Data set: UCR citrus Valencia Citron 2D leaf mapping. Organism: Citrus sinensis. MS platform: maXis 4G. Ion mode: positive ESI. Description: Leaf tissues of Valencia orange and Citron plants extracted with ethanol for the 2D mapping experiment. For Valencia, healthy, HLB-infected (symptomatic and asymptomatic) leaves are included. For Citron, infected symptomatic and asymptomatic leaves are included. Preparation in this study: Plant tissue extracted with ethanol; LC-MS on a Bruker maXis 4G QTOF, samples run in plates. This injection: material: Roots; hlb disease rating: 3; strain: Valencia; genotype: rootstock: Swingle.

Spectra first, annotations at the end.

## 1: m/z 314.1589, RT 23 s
strong (>30%): 121.0636 [C8H9O+] 314.1585 [C15H24NO6+ (precursor)]
medium (5-30%): 122.0675 152.1058 [C9H14NO+]
weak (<5%): 144.1015
## 2: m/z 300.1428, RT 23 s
strong (>30%): 121.0635 [C8H9O+] 300.1424 [C14H22NO6+ (precursor)]
medium (5-30%): 122.0671 138.0910 [C8H12NO+]
## 3: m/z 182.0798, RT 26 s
strong (>30%): 136.0746 [C8H10NO+ (CH2O2 lost)] 165.0533 [C9H9O3+ (NH3 lost)] 182.0797 [C9H12NO3+ (precursor)]
medium (5-30%): 119.0497 [C8H7O+ (CH5NO2 lost)] 123.0432 [C7H7O2+ (C2H5NO lost)] 137.0767 147.0422 [C9H7O2+ (H2O + NH3 lost)] 159.9683 166.0557
weak (<5%): 170.0501
## 4: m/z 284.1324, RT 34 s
strong (>30%): 85.0275 [C4H5O2+] 145.0485 [C6H9O4+] 152.0554 [C4H10NO5+] 163.0586 [C6H11O5+]
medium (5-30%): 105.0527 [C4H9O3+] 127.0386 [C6H7O3+] 153.0558 180.0854 [C6H14NO5+] 203.0227 267.1076 [C10H19O8+ (NH3 lost)]
## 5: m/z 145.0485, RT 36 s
strong (>30%): 85.0282 [C4H5O2+ (C2H4O2 lost)] 97.0272 [C5H5O2+ (CH4O2 lost)] 127.0372 [C6H7O3+ (H2O lost)] 145.0482 [C6H9O4+ (precursor)]
medium (5-30%): 83.0134 [C4H3O2+ (C2H6O2 lost)] 99.0421 [C5H7O2+ (CH2O2 lost)] 109.0248
weak (<5%): 86.0289 103.0370 [C4H7O3+ (C2H2O lost)] 117.0681
## 6: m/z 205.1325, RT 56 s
strong (>30%): 160.0750 [C10H10NO+ (C2H7N lost)] 205.1322 [C12H17N2O+ (precursor)]
medium (5-30%): 161.0747
weak (<5%): 176.0127
## 7: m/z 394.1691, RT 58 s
strong (>30%): 147.0440 [C9H7O2+] 167.0676 179.0681 311.1115
medium (5-30%): 135.0462 137.0571 [C6H10NaO2+] 148.0451 197.0780 312.1080 348.1089
## 8: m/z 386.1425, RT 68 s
strong (>30%): 121.0644 [C8H9O+] 386.1430 [C17H24NO9+ (precursor)]
medium (5-30%): 85.0273 [C4H5O2+] 122.0668 127.0382 [C6H7O3+] 138.0905 [C8H12NO+]
weak (<5%): 109.0277 [C6H5O2+] 130.0394 177.0538 [C10H9O3+] 300.1416 [C14H22NO6+ (C3H2O3 lost)]
## 9: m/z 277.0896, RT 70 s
strong (>30%): 127.0379 [C6H7O3+] 231.0502 [C9H11O7+ (C2H6O lost)]
medium (5-30%): 81.0311 85.0282 [C4H5O2+] 87.0068 [C3H3O3+] 99.0407 109.0287 [C6H5O2+] 128.0388 213.0373 [C9H9O6+ (C2H8O2 lost)] 232.0522
## 10: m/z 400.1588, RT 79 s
strong (>30%): 121.0641 [C8H9O+] 400.1595 [C18H26NO9+ (precursor)]
medium (5-30%): 127.0360 152.1064 [C9H14NO+] 356.1683 [C17H26NO7+ (CO2 lost)]
weak (<5%): 85.0264 [C4H5O2+] 122.0676 177.0518 [C10H9O3+] 268.0753 314.1556
## 11: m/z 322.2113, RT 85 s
strong (>30%): 177.0533 [C10H9O3+] 234.1113 [C13H16NO3+ (C4H12N2 lost)] 322.2097 [C17H28N3O3+ (precursor)]
medium (5-30%): 117.0314 145.0258 149.0571 178.0569 235.1118 281.0805 305.1873
## 12: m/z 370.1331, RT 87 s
strong (>30%): 105.0176 [C3H5O4+] 127.0379 [C6H7O3+] 145.0488 [C6H9O4+] 231.0488 249.0588 [C9H13O8+]
medium (5-30%): 85.0275 [C4H5O2+] 97.0264 [C5H5O2+] 159.0256 177.0468 370.1308 [C13H24NO11+ (precursor)]
## 13: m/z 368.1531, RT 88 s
strong (>30%): 85.0279 [C4H5O2+] 105.0179 [C3H5O4+] 127.0373 [C6H7O3+] 145.0482 [C6H9O4+] 231.0496 249.0584 [C9H13O8+]
medium (5-30%): 153.1253 [C10H17O+] 159.0262 169.1217 [C10H17O2+] 315.1088
## 14: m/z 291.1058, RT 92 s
strong (>30%): 127.0378 [C6H7O3+] 231.0493 [C9H11O7+ (C3H8O lost)]
medium (5-30%): 81.0325 [C5H5O+] 85.0280 [C4H5O2+] 87.0060 [C3H3O3+] 99.0421 [C5H7O2+] 109.0268 [C6H5O2+] 128.0406 213.0378 [C9H9O6+ (C3H10O2 lost)]
weak (<5%): 129.0183 [C5H5O4+]
## 15: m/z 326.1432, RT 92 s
strong (>30%): 85.0279 [C4H5O2+] 105.0163 [C3H5O4+] 127.0369 [C6H7O3+] 145.0478 [C6H9O4+] 162.0539 [C9H8NO2+] 231.0505 [C9H11O7+ (C3H13NO2 lost)] 249.0580 [C9H13O8+ (C3H11NO lost)]
medium (5-30%): 87.0063 [C3H3O3+] 226.0419 326.1429 [C12H24NO9+ (precursor)]
## 16: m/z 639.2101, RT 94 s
strong (>30%): 162.0556 331.0995
medium (5-30%): 145.0496 [C6H9O4+] 163.0567 177.0562 323.1134 [C16H19O7+] 324.1038 326.1421 328.1427 332.1014
## 17: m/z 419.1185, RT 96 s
strong (>30%): 127.0380 [C6H7O3+] 139.0374 [C7H7O3+] 145.0488 [C6H9O4+] 159.0260 171.0646 [C8H11O4+] 195.0644 [C10H11O4+] 237.0707
medium (5-30%): 177.0547 [C10H9O3+] 231.0472 [C9H11O7+] 383.0924 [C17H19O10+ (2 H2O lost)]
## 18: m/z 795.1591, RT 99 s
strong (>30%): 177.0546 [C10H9O3+] 409.0710
medium (5-30%): 145.0329 179.0564 199.0347 [C10H8NaO3+] 233.0222 405.1638 410.0783 411.0936 795.1671
## 19: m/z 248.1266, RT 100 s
strong (>30%): 145.0263 [C9H5O2+] 177.0539 [C10H9O3+ (C4H9N lost)] 248.1248 [C14H18NO3+ (precursor)]
medium (5-30%): 149.0587 [C9H9O2+ (C5H9NO lost)] 178.0565
weak (<5%): 146.0321 161.0582 176.0678 212.0701 230.0807
## 20: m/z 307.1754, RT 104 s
strong (>30%): 177.0535 [C10H9O3+] 307.1756 [C15H23N4O3+ (precursor)]
medium (5-30%): 114.0991 117.0335 [C8H5O+] 129.1000 [C6H13N2O+] 131.1294 145.0254 178.0529 290.1517
weak (<5%): 181.0649 [C13H9O+]

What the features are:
1 (314.1589): Ion C15H24NO6+, likely [M+H]+ of C15H23NO6; structure open.
Chance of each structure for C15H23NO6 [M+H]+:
- 0.23 CNCCc1ccc(OC2OC(CO)C(O)C(O)C2O)cc1 (in silico)
- 0.77 none of these
2 (300.1428): Ion C14H22NO6+, likely [M+H]+ of C14H21NO6; structure open.
Chance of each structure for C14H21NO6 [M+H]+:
- 0.15 NCCc1ccc(OC2OC(CO)C(O)C(O)C2O)cc1 (in silico)
- 0.85 none of these
3 (182.0798): Tyrosine, C9H11NO3, [M+H]+, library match (level 2). SMILES NC(Cc1ccc(O)cc1)C(=O)O. Class: Organic acids and derivatives / Carboxylic acids and derivatives.
4 (284.1324): Composition C10H22NO8+; not identified further.
5 (145.0485): Composition C6H9O4+; not identified further.
6 (205.1325): Ion C12H17N2O+, likely [M+H]+ of C12H16N2O; structure open. Class: Indoles and derivatives.
7 (394.1691): Composition C14H29NNaO10+; not identified further. Another ion of the same compound would help confirm this.
8 (386.1425): Ion C17H24NO9+, likely [M+H]+ of C17H23NO9; structure open.
Chance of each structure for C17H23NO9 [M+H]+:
- 0.20 NCCc1ccc(OC2OC(COC(=O)CC(=O)O)C(O)C(O)C2O)cc1 (in silico)
- 0.80 none of these
9 (277.0896): Composition C11H17O8+; not identified further.
10 (400.1588): Ion C18H26NO9+, likely [M+H]+ of C18H25NO9; structure open. Class: Organooxygen compounds.
Chance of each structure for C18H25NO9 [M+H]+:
- 0.22 CNCCc1ccc(OC2OC(COC(=O)CC(=O)O)C(O)C(O)C2O)cc1 (in silico)
- 0.78 none of these
11 (322.2113): Ion C17H28N3O3+, likely [M+H]+ of C17H27N3O3; structure open.
Chance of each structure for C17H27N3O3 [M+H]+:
- 0.36 COc1cc(C=CC(=O)NCCCCNCCCN)ccc1O
- 0.13 COc1cc(C=CC(=O)NCCCNCCCCN)ccc1O (in silico)
- 0.51 none of these
12 (370.1331): Ion C13H24NO11+, likely [M+NH4]+ of C13H20O11; structure open.
13 (368.1531): Ion C14H26NO10+, likely [M+NH4]+ of C14H22O10; structure open.
14 (291.1058): Composition C12H19O8+; not identified further. Class: Organooxygen compounds.
Chance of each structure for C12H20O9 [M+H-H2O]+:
- 0.18 CC(C)OC1OC(COC(=O)CC(=O)O)C(O)C(O)C1O (in silico)
- 0.82 none of these
15 (326.1432): Composition C12H24NO9+; not identified further. Class: Organooxygen compounds.
16 (639.2101): Ion C24H40NaO18+, likely [2M+Na]+ of C12H20O9; structure open. Another ion of the same compound would help confirm this.
17 (419.1185): Ion C17H23O12+, likely [M+H]+ of C17H22O12; structure open. Class: Organooxygen compounds.
Chance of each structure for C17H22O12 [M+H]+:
- 0.13 COc1cc(OC2OC(COC(=O)CC(=O)O)C(O)C(O)C2O)cc(OC)c1O (in silico)
- 0.06 COc1cc(OC2OC(COC(=O)CC(=O)O)C(O)C(O)C2O)cc(O)c1OC (in silico)
- 0.81 none of these
18 (795.1591): Composition C32H36NaO22+; not identified further. Class: Organooxygen compounds.
19 (248.1266): Composition C14H18NO3+; not identified further. Class: Cinnamic acids and derivatives.
20 (307.1754): Ion C15H23N4O3+, likely [M+H]+ of C15H22N4O3; structure open. Class: Cinnamic acids and derivatives.
Chance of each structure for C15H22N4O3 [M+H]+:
- 0.32 Feruloyl agmatine, COc1cc(C=CC(=O)NCCCCNC(=N)N)ccc1O
- 0.68 none of these
